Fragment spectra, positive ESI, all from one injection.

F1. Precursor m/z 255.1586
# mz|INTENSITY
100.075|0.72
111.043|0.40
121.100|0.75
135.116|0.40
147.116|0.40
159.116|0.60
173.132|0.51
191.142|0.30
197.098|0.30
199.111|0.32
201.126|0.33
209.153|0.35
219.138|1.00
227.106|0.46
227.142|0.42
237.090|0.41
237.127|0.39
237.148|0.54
Composition C14H23O4+; not identified further. (p = 0.96). Elutes at 366 s.
Chance of each structure for C14H22O4 [M+H]+: CC(C)C1CCC(CO)=CC1C=C(CO)C(=O)O (20%); CC1CC2OC(=O)CC2CC2(CO)C(O)CCC12 (3%); none of these (77%)
Annotated peaks: 111.043 C6H7O2+; 121.100 C9H13+; 135.116 C10H15+; 147.116 C11H15+; 159.116 C12H15+ loss of C2H8O4; 173.132 C13H17+ loss of CH6O4; 191.142 C13H19O+ loss of CH2O2 + H2O; 201.126 C14H17O+ loss of 3 H2O; 209.153 C13H21O2+ loss of CH2O2; 219.138 C14H19O2+ loss of 2 H2O; 237.148 C14H21O3+ loss of H2O

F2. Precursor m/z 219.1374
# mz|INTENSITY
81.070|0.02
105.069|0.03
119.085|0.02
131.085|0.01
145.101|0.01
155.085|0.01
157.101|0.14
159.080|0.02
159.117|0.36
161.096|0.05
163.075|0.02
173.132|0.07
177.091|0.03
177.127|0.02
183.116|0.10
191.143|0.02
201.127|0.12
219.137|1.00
Composition C14H19O2+; not identified further. (p = 1.00). Elutes at 365 s.
Annotated peaks: 81.070 C6H9+; 105.069 C8H9+; 119.085 C9H11+; 157.101 C12H13+ loss of C2H6O2; 159.080 C11H11O+ loss of C3H8O; 159.117 C12H15+ loss of C2H4O2; 161.096 C11H13O+ loss of C3H6O; 163.075 C10H11O2+ loss of C4H8; 173.132 C13H17+ loss of CH2O2; 177.091 C11H13O2+ loss of C3H6; 177.127 C12H17O+ loss of C2H2O; 183.116 C14H15+ loss of 2 H2O; 191.143 C13H19O+ loss of CO; 201.127 C14H17O+ loss of H2O; 219.137 precursor

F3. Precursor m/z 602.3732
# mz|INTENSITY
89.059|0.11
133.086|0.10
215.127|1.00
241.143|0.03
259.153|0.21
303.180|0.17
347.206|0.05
C27H56NO13+; most likely C27H52O13 as [M+NH4]+. No structure assigned. (p = 0.98). Elutes at 360 s.
Chance of each structure for C27H52O13 [M+NH4]+: O=C(O)CCCCCCCC(=O)OCCOCCOCCOCCOCCOCCOCCOCCOCCO (in silico) (15%); O=C(CCCCCCCC(=O)OCCOCCOCCOCCOCCO)OCCOCCOCCOCCO (in silico) (7%); none of these (78%)
Annotated peaks: 89.059 C4H9O2+; 133.086 C6H13O3+; 215.127 C11H19O4+; 259.153 C13H23O5+; 303.180 C15H27O6+

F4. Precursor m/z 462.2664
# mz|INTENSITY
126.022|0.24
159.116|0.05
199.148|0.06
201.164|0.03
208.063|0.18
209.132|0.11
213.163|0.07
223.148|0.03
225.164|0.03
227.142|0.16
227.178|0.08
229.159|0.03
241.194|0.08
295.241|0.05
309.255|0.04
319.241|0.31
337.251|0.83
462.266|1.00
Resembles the [M+H-2H2O]+ spectrum of Taurodeoxycholic acid (CC(CCC(=O)NCCS(=O)(=O)O)C1CCC2C3CCC4CC(O)CCC4(C)C3CC(O)C12C, m/z 464.2829); the precursor differs by -H2. That gives C26H40NO4S+. The scaffold is a hypothesis. Elutes at 373 s.
Annotated peaks: 126.022 C2H8NO3S+; 159.116 C12H15+; 199.148 C15H19+; 201.164 C15H21+; 208.063 C7H14NO4S+; 209.132 C16H17+; 213.163 C16H21+; 223.148 C17H19+; 225.164 C17H21+; 227.142 C16H19O+; 227.178 C17H23+; 229.159 C16H21O+; 241.194 C18H25+; 319.241 C24H31+; 337.251 C24H33O+; 462.266 precursor

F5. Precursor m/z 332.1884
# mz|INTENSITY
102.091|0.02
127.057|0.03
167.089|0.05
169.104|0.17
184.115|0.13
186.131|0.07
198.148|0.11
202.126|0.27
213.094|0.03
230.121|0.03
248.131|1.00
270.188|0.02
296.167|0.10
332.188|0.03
C16H30NO4S+; most likely C16H29NO4S as [M+H]+. No structure assigned. (p = 0.92). Elutes at 367 s.
Annotated peaks: 167.089 C10H15S+; 169.104 C10H17S+; 184.115 C10H18NS+; 186.131 C10H20NS+; 198.148 C11H20NO2+; 202.126 C10H20NOS+; 248.131 C11H22NO3S+ loss of C5H8O; 296.167 C16H26NO2S+ loss of 2 H2O; 332.188 precursor

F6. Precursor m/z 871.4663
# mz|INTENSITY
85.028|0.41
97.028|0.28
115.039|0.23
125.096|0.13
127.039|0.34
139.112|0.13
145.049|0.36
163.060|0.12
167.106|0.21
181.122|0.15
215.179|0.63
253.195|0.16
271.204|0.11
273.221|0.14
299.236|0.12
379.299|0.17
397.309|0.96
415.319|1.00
Composition C44H71O17+; not identified further. (p = 1.00). Elutes at 354 s.
Annotated peaks: 85.028 C4H5O2+; 97.028 C5H5O2+; 115.039 C5H7O3+; 125.096 C8H13O+; 127.039 C6H7O3+; 139.112 C9H15O+; 145.049 C6H9O4+; 163.060 C6H11O5+; 167.106 C10H15O2+; 181.122 C11H17O2+; 215.179 C16H23+; 253.195 C19H25+; 271.204 C19H27O+; 273.221 C19H29O+; 299.236 C21H31O+; 379.299 C27H39O+; 397.309 C27H41O2+; 415.319 C27H43O3+

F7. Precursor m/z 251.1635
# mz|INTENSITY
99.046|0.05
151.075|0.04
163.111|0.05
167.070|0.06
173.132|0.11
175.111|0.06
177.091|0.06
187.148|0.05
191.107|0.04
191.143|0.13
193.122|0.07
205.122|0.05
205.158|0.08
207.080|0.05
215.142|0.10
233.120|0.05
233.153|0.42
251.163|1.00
C15H23O3+; most likely C15H22O3 as [M+H]+. No structure assigned. (p = 0.90). Elutes at 374 s.
Annotated peaks: 151.075 C9H11O2+; 163.111 C11H15O+ loss of C4H8O2; 167.070 C9H11O3+ loss of C6H12; 173.132 C13H17+ loss of C2H6O3; 175.111 C12H15O+ loss of C3H8O2; 177.091 C11H13O2+ loss of C4H10O; 187.148 C14H19+ loss of CH2O2 + H2O; 191.107 C12H15O2+ loss of C3H8O; 191.143 C13H19O+ loss of C2H4O2; 193.122 C12H17O2+ loss of C3H6O; 205.122 C13H17O2+ loss of C2H6O; 205.158 C14H21O+ loss of CH2O2; 215.142 C15H19O+ loss of 2 H2O; 233.153 C15H21O2+ loss of H2O; 251.163 precursor

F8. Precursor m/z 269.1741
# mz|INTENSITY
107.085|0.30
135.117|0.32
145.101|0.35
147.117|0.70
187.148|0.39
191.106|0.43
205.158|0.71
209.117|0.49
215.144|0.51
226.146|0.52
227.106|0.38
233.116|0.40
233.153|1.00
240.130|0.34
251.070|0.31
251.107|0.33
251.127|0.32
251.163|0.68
Composition C15H25O4+; not identified further. (p = 0.99). Elutes at 352 s.
Annotated peaks: 107.085 C8H11+; 135.117 C10H15+; 145.101 C11H13+; 147.117 C11H15+; 187.148 C14H19+ loss of CH6O4; 191.106 C12H15O2+ loss of C3H10O2; 205.158 C14H21O+ loss of CH2O2 + H2O; 209.117 C12H17O3+ loss of C3H8O; 233.153 C15H21O2+ loss of 2 H2O; 251.163 C15H23O3+ loss of H2O

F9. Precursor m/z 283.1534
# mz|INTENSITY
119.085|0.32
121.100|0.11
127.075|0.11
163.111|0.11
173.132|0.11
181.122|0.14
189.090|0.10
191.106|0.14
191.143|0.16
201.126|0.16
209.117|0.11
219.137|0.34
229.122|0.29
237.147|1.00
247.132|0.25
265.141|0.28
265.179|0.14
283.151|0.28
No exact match. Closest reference: 3-[4-methyl-1-(2-methylpropanoyl)-3-oxocyclohexyl]butanoic acid, CC(C)C(=O)C1(C(C)CC(=O)O)CCC(C)C(=O)C1 ([M+H]+ 269.1747), shifted by +13.9793 (+O -H2). Ion C15H23O5+, neutral C15H22O5. The scaffold is a hypothesis. Elutes at 344 s.
Annotated peaks: 119.085 C9H11+; 121.100 C9H13+; 127.075 C7H11O2+; 163.111 C11H15O+; 173.132 C13H17+; 181.122 C11H17O2+; 189.090 C12H13O2+ loss of C3H10O3; 191.106 C12H15O2+ loss of C3H8O3; 191.143 C13H19O+ loss of C2H4O4; 201.126 C14H17O+ loss of CH6O4; 209.117 C12H17O3+ loss of C3H6O2; 219.137 C14H19O2+ loss of CH2O2 + H2O; 229.122 C15H17O2+ loss of 3 H2O; 237.147 C14H21O3+ loss of CH2O2; 247.132 C15H19O3+ loss of 2 H2O; 283.151 precursor

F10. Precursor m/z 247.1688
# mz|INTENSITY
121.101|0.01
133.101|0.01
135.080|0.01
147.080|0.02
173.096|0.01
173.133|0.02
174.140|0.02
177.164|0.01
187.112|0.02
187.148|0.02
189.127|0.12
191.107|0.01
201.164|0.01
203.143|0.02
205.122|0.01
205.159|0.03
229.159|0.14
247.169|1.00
Composition C16H23O2+; not identified further. (p = 1.00). Elutes at 346 s.
Annotated peaks: 121.101 C9H13+; 133.101 C10H13+; 135.080 C9H11O+; 147.080 C10H11O+; 173.096 C12H13O+ loss of C4H10O; 173.133 C13H17+ loss of C3H6O2; 174.140 C13H18+•; 177.164 C13H21+ loss of C3H2O2; 187.112 C13H15O+ loss of C3H8O; 187.148 C14H19+ loss of C2H4O2; 189.127 C13H17O+ loss of C3H6O; 191.107 C12H15O2+ loss of C4H8; 201.164 C15H21+ loss of CH2O2; 203.143 C14H19O+ loss of C2H4O; 205.122 C13H17O2+ loss of C3H6; 205.159 C14H21O+ loss of C2H2O; 229.159 C16H21O+ loss of H2O; 247.169 precursor

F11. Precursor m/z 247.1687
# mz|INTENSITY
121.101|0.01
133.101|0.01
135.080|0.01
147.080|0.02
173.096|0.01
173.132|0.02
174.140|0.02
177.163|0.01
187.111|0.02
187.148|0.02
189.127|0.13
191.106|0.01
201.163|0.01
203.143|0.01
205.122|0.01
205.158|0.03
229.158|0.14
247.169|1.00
Composition C16H23O2+; not identified further. (p = 1.00). Elutes at 373 s.
Annotated peaks: 121.101 C9H13+; 133.101 C10H13+; 135.080 C9H11O+; 147.080 C10H11O+; 173.096 C12H13O+ loss of C4H10O; 173.132 C13H17+ loss of C3H6O2; 174.140 C13H18+•; 177.163 C13H21+ loss of C3H2O2; 187.111 C13H15O+ loss of C3H8O; 187.148 C14H19+ loss of C2H4O2; 189.127 C13H17O+ loss of C3H6O; 191.106 C12H15O2+ loss of C4H8; 201.163 C15H21+ loss of CH2O2; 203.143 C14H19O+ loss of C2H4O; 205.122 C13H17O2+ loss of C3H6; 205.158 C14H21O+ loss of C2H2O; 229.158 C16H21O+ loss of H2O; 247.169 precursor

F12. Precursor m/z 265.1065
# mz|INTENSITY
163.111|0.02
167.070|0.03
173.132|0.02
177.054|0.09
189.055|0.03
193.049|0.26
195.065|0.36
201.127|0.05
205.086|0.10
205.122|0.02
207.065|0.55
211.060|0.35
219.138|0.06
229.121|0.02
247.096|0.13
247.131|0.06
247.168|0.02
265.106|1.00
Composition C14H17O5+; not identified further. (p = 1.00). Elutes at 359 s.
Annotated peaks: 167.070 C9H11O3+ loss of C5H6O2; 177.054 C10H9O3+ loss of C4H8O2; 189.055 C11H9O3+ loss of C3H8O2; 193.049 C10H9O4+ loss of C4H8O; 195.065 C10H11O4+ loss of C4H6O; 205.086 C12H13O3+ loss of C2H4O2; 207.065 C11H11O4+ loss of C3H6O; 211.060 C10H11O5+ loss of C4H6; 247.096 C14H15O4+ loss of H2O; 265.106 precursor

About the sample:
Source given for the study: environmental samples
MS platform: LTQ Orbitrap Elite
Run details: latitude and longitude as deposited: 32.54 N, 117.12 W; material: aerosol; setting: coastal air; site: Border Field; method: LC-MS/MS positive mode, LTQ Orbitrap Elite
Title: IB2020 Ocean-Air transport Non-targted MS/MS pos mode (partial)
